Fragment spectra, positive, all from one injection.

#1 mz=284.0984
152.0567 / 1000 [C5H6N5O+], 135.0300 / 148, 153.0577 / 108, 110.0342 / 22, 244.1691 / 20
-> Likely formula C10H13N5O5 ([M+H]+, ion C10H14N5O5+). Confidence 0.98. RT 38 s.
Structure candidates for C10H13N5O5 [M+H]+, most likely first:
Guanosine, Nc1nc2c(ncn2C2OC(CO)C(O)C2O)c(=O)[nH]1, p=0.42
not listed, p=0.58

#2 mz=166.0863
120.0814 / 1000 [C8H10N+ phenylalanine immonium], 103.0548 / 384 [C8H7+], 166.0860 / 107 [precursor], 121.0836 / 97, 131.0488 / 43 [C9H7O+], 119.0738 / 42, 104.0584 / 37, 149.0597 / 29, 107.0500 / 23, 118.0639 / 21
-> Phenylalanine, NC(Cc1ccccc1)C(=O)O; C9H11NO2, [M+H]+. No standard was run. Confidence 0.93. RT 39 s.
Structure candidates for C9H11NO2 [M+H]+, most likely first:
Phenylalanine, NC(Cc1ccccc1)C(=O)O, p=0.93
not listed, p=0.07

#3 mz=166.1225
148.1119 / 1000 [C10H14N+], 133.0885 / 357, 115.0538 / 188, 166.1220 / 139 [precursor], 149.1157 / 117, 132.0805 / 107 [C9H10N+], 117.0695 / 89 [C9H9+], 104.0594 / 35, 116.0599 / 34, 134.0896 / 32, 118.0662 / 30, 135.0805 / 29
-> Ion formula C10H16NO+; adduct and structure open. Confidence 1.00. RT 71 s.

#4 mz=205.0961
188.0699 / 1000 [C11H10NO2+], 146.0607 / 459 [C9H8NO+], 143.0725 / 368, 144.0793 / 309 [C10H10N+], 118.0658 / 303 [C8H8N+ from *c1c[nH]c2ccccc12], 189.0723 / 239, 115.0541 / 207 [C9H7+], 142.0647 / 176 [C10H8N+], 132.0804 / 150 [C9H10N+ from *Cc1c[nH]c2ccccc12], 130.0652 / 122 [C9H8N+ indolylmethyl (quinolinium)], 170.0591 / 115 [C11H8NO+], 119.0698 / 87, 147.0706 / 86, 159.0912 / 85 [C10H11N2+ tryptophan immonium], 117.0637 / 70, 127.0579 / 53
-> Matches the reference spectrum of Tryptophan. Formula C11H12N2O2, ion [M+H]+, structure NC(Cc1c[nH]c2ccccc12)C(=O)O. RT 77 s.

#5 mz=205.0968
188.0699 / 1000 [C11H10NO2+], 146.0600 / 434 [C9H8NO+], 118.0654 / 319 [C8H8N+ from *c1c[nH]c2ccccc12], 132.0812 / 219 [C9H10N+ from *Cc1c[nH]c2ccccc12], 143.0728 / 213, 189.0726 / 211, 144.0809 / 138 [C10H10N+], 159.0919 / 116 [C10H11N2+ tryptophan immonium], 115.0528 / 114 [C9H7+], 142.0670 / 110, 130.0645 / 80 [C9H8N+ indolylmethyl (quinolinium)], 170.0611 / 66 [C11H8NO+], 147.0615 / 60, 117.0570 / 53, 145.0831 / 37, 205.0931 / 34, 131.0712 / 30
-> Tryptophan, C11H12N2O2, [M+H]+, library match (level 2). SMILES NC(Cc1c[nH]c2ccccc12)C(=O)O. RT 97 s.

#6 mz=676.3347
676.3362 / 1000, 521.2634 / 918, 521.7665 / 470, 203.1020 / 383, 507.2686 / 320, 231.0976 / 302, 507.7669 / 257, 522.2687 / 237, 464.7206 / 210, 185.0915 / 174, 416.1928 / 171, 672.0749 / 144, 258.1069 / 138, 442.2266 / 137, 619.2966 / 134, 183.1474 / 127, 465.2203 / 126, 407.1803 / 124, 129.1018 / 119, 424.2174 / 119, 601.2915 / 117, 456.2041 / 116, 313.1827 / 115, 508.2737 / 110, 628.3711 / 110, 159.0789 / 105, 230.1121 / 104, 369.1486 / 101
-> Unassigned. RT 179 s.

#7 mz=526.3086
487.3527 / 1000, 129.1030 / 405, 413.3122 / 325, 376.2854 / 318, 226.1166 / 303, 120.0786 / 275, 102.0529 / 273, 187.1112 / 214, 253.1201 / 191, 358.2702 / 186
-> No confident match or formula. RT 221 s.

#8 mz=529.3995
529.3990 / 1000 [precursor], 487.3527 / 350 [C29H47N2O4+], 358.2716 / 141 [C23H36NO2+], 376.2797 / 140, 112.1141 / 112, 488.3543 / 109, 413.3147 / 101 [C26H41N2O2+], 359.2752 / 91, 340.2649 / 56 [C23H34NO+], 414.3163 / 45, 129.1026 / 42, 271.2068 / 42 [C19H27O+], 254.1929 / 40, 489.3474 / 39, 400.2832 / 39 [C25H38NO3+], 161.1314 / 37 [C12H17+], 120.0823 / 36, 527.8021 / 35, 253.1165 / 34, 527.6001 / 34, 377.2861 / 32, 227.1064 / 30, 427.3279 / 27 [C27H43N2O2+], 415.3290 / 25, 429.3453 / 25 [C27H45N2O2+], 199.1450 / 25 [C10H19N2O2+], 401.2810 / 23
-> C32H53N2O4, [M]+: Rocuronium or an isomer (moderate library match). C=CC[N+]1(C2CC3C4CCC5CC(O)C(N6CCOCC6)CC5(C)C4CCC3(C)C2OC(C)=O)CCCC1. RT 222 s.

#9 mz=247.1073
188.0710 / 1000 [C11H10NO2+ from *C(Cc1c[nH]c2ccccc12)C(=O)O], 201.1021 / 987 [C12H13N2O+], 159.0913 / 818 [C10H11N2+ tryptophan immonium], 146.0602 / 462 [C9H8NO+], 205.0956 / 421 [C11H13N2O2+], 132.0807 / 413 [C9H10N+ from *Cc1c[nH]c2ccccc12], 130.0653 / 322 [C9H8N+ indolylmethyl (quinolinium)], 170.0600 / 295 [C11H8NO+], 144.0794 / 246 [C10H10N+], 142.0653 / 221 [C10H8N+], 118.0651 / 172 [C8H8N+ from *c1c[nH]c2ccccc12], 202.1043 / 145, 189.0724 / 143, 187.0865 / 140 [C11H11N2O+], 143.0706 / 112 [C7H11O3+], 229.0953 / 90 [C13H13N2O2+], 115.0539 / 77 [C9H7+], 206.0980 / 77, 117.0569 / 65, 160.0943 / 63, 247.1062 / 59 [precursor], 131.0685 / 56, 119.0693 / 53, 169.0764 / 50 [C11H9N2+], 158.0844 / 47, 230.0803 / 45 [C13H12NO3+], 184.0777 / 42, 133.0813 / 34
-> C13H14N2O3, seen as [M+H]+. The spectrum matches N-Acetyltryptophan, CC(=O)NC(Cc1c[nH]c2ccccc12)C(=O)O (MSI level 2). RT 227 s.

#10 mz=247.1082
159.0920 / 1000 [C10H11N2+ tryptophan immonium], 201.1024 / 904 [C12H13N2O+], 188.0703 / 885 [C11H10NO2+ from *C(Cc1c[nH]c2ccccc12)C(=O)O], 146.0602 / 780 [C9H8NO+], 130.0649 / 476 [C9H8N+ indolylmethyl (quinolinium)], 132.0805 / 441 [C9H10N+ from *Cc1c[nH]c2ccccc12], 205.0965 / 270 [C11H13N2O2+], 170.0596 / 261 [C11H8NO+], 118.0654 / 220 [C8H8N+ from *c1c[nH]c2ccccc12], 144.0806 / 216 [C10H10N+], 142.0642 / 208 [C10H8N+], 187.0862 / 119 [C11H11N2O+], 202.1044 / 108, 229.0966 / 94 [C13H13N2O2+], 189.0727 / 94, 143.0716 / 78 [C7H11O3+], 160.0924 / 72, 247.1086 / 63 [precursor], 131.0688 / 59, 117.0567 / 58, 115.0543 / 49 [C9H7+], 147.0624 / 47, 171.0628 / 46, 145.0828 / 44, 169.0762 / 43 [C11H9N2+], 158.0840 / 41, 206.0980 / 38, 133.0835 / 37
-> Level 2: N-Acetyltryptophan | C13H14N2O3 | [M+H]+ | CC(=O)NC(Cc1c[nH]c2ccccc12)C(=O)O. RT 230 s.

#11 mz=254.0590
254.0594 / 1000 [precursor], 156.0116 / 764 [C6H6NO2S+], 108.0456 / 281 [C6H6NO+], 147.0801 / 131, 160.0867 / 110 [C9H10N3+], 157.0170 / 105, 188.0819 / 89 [C10H10N3O+], 158.0053 / 76, 190.0943 / 58, 92.0501 / 56 [C6H6N+], 99.0540 / 52 [C4H7N2O+], 93.0570 / 50, 236.0476 / 49 [C10H10N3O2S+], 146.0713 / 46 [C8H8N3+], 109.0473 / 43, 194.0379 / 40 [C8H8N3OS+], 133.0722 / 39, 189.0878 / 35, 161.0000 / 28
-> Likely formula C10H11N3O3S ([M+H]+, ion C10H12N3O3S+). Class: Benzene and substituted derivatives. Confidence 0.97. RT 231 s.

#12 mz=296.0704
296.0701 / 1000 [precursor], 134.0607 / 386 [C8H8NO+ from *c1ccc(NC(C)=O)cc1], 108.0453 / 147 [C6H6NO+], 198.0217 / 144 [C8H8NO3S+ from *S(=O)(=O)c1ccc(NC(C)=O)cc1], 146.0710 / 115 [C8H8N3+], 160.0871 / 111 [C9H10N3+], 136.0752 / 101 [C8H10NO+ from *c1ccc(NC(C)=O)cc1], 188.0819 / 93 [C10H10N3O+], 156.0118 / 68 [C6H6NO2S+], 190.0957 / 57 [C10H12N3O+], 194.0377 / 42 [C8H8N3OS+], 236.0477 / 41 [C10H10N3O2S+], 135.0651 / 40, 147.0773 / 40, 189.0864 / 39, 201.0626 / 26, 93.0329 / 26 [C6H5O+], 232.1077 / 24, 278.0544 / 24, 230.0951 / 23, 161.0026 / 22 [C4H5N2O3S+ from *S(=O)(=O)Nc1cc(C)on1], 150.0541 / 22 [C8H8NO2+], 214.9165 / 20, 94.0632 / 19, 107.0593 / 19 [C6H7N2+], 132.0676 / 18, 193.0465 / 18, 93.0608 / 17
-> Acetyl-sulfamethoxazole, C12H13N3O4S, [M+H]+, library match (level 2). SMILES CC(=O)Nc1ccc(S(=O)(=O)Nc2cc(C)on2)cc1. RT 256 s.

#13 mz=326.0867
326.0859 / 1000 [precursor], 291.1161 / 300, 209.0610 / 95, 244.0320 / 88 [C14H8ClFN+], 285.0531 / 81, 309.0655 / 64, 290.1092 / 57 [C18H13FN3+], 249.0808 / 46 [C16H10FN2+]
-> [M+H]+ of Midazolam (C18H13ClFN3); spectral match. Cc1ncc2n1-c1ccc(Cl)cc1C(c1ccccc1F)=NC2. RT 278 s.

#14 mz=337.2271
337.2271 / 1000 [precursor], 188.1422 / 669 [C13H18N+ from *C1CCN(CCc2ccccc2)CC1], 105.0707 / 211 [C8H9+ from *CCc1ccccc1], 146.0959 / 57 [C10H12N+], 189.1466 / 50, 216.1360 / 46 [C14H18NO+], 132.0804 / 44 [C9H10N+], 134.0941 / 34, 335.2445 / 28
-> [M+H]+ of C22H28N2O; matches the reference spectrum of CCC(=O)N(c1ccccc1)C1CCN(CCc2ccccc2)CC1. RT 280 s.

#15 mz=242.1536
167.0858 / 1000 [C13H11+], 165.0699 / 177 [C13H9+], 152.0619 / 162, 168.0886 / 111, 166.0766 / 82, 153.0654 / 26
-> Ion formula C16H20NO+; adduct and structure open. Confidence 1.00. RT 280 s.

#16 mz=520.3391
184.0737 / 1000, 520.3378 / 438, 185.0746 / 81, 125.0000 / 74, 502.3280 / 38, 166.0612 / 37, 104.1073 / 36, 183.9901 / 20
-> LPC 18:2, C26H50NO7P, [M+H]+; lysophosphatidylcholine by its class-specific fragments. RT 439 s.

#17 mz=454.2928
313.2728 / 1000 [C19H37O3+], 454.2931 / 460 [precursor], 393.2399 / 236 [C19H38O6P+], 436.2813 / 214 [C21H43NO6P+], 314.2778 / 192, 282.2787 / 137 [C18H36NO+], 437.2849 / 69, 216.0616 / 49 [C5H15NO6P+], 438.2893 / 49
-> Lipid: LPE 16:0 (C21H44NO7P, [M+H]+). RT 455 s.

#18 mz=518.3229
518.3222 / 1000, 459.2491 / 282 [C21H41NaO7P+], 104.1074 / 192 [C5H14NO+], 313.2723 / 107 [C19H37O3+], 146.9822 / 100, 460.2505 / 73, 314.2764 / 18, 184.0747 / 17, 461.2560 / 11, 221.0178 / 10, 105.1103 / 10, 315.2825 / 9, 515.3196 / 9, 515.8160 / 8, 415.2175 / 8 [C19H37NaO6P+], 147.9888 / 7, 123.1182 / 7, 257.2484 / 6
-> [M+Na]+ of C24H50NO7P. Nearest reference: LPC 16:0; the fit is partial. RT 458 s.

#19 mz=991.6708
496.3406 / 1000, 184.0732 / 600, 991.6705 / 580 [precursor], 497.3426 / 203, 104.1070 / 163 [C5H14NO+], 478.3271 / 93, 185.0757 / 47, 498.3431 / 40, 313.2710 / 36, 518.3217 / 28, 479.3329 / 26
-> Ion formula C48H101N2O14P2+; adduct and structure open. Confidence 0.98. RT 459 s.

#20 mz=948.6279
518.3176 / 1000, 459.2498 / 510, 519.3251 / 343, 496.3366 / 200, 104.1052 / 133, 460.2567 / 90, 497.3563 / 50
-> Unassigned. RT 461 s.

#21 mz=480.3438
480.3445 / 1000 [precursor], 184.0742 / 274, 104.1077 / 187 [C5H14NO+], 125.0000 / 176, 339.2884 / 111 [C21H39O3+], 181.0258 / 80 [C5H10O5P+], 166.0630 / 63 [C5H13NO3P+], 240.0994 / 48, 340.2903 / 35, 462.2985 / 32, 419.2520 / 21, 463.2897 / 21, 185.0793 / 19, 241.1004 / 17, 167.0653 / 15
-> Likely formula C24H50NO6P ([M+H]+, ion C24H51NO6P+). Confidence 0.96. RT 472 s.

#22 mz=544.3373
544.3356 / 1000 [precursor], 485.2630 / 273 [C23H43NaO7P+], 104.1064 / 178 [C5H14NO+], 146.9825 / 141, 486.2637 / 99, 184.0731 / 66, 339.2902 / 63, 340.2920 / 37
-> Likely formula C26H52NO7P ([M+Na]+, ion C26H52NNaO7P+). Class: Glycerophospholipids. Confidence 0.97. RT 474 s.

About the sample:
Organism or sample type: Homo sapiens
MS platform: maXis
Study design: Explanted lungs from three cystic fibrosis patients were sectioned and the tissue pieces extracted for untargeted LC-MS/MS metabolomics. The aim was to map the chemical environments, including drugs and microbial metabolites, within and between lungs.
Sample: extract: ethyl acetate:methanol:water 2:2:1; clinical group: cystic fibrosis; material: lung tissue
Project: Cystic Fibrosis Human lung tissue
Tags: cystic fibrosis, human tissue, lung
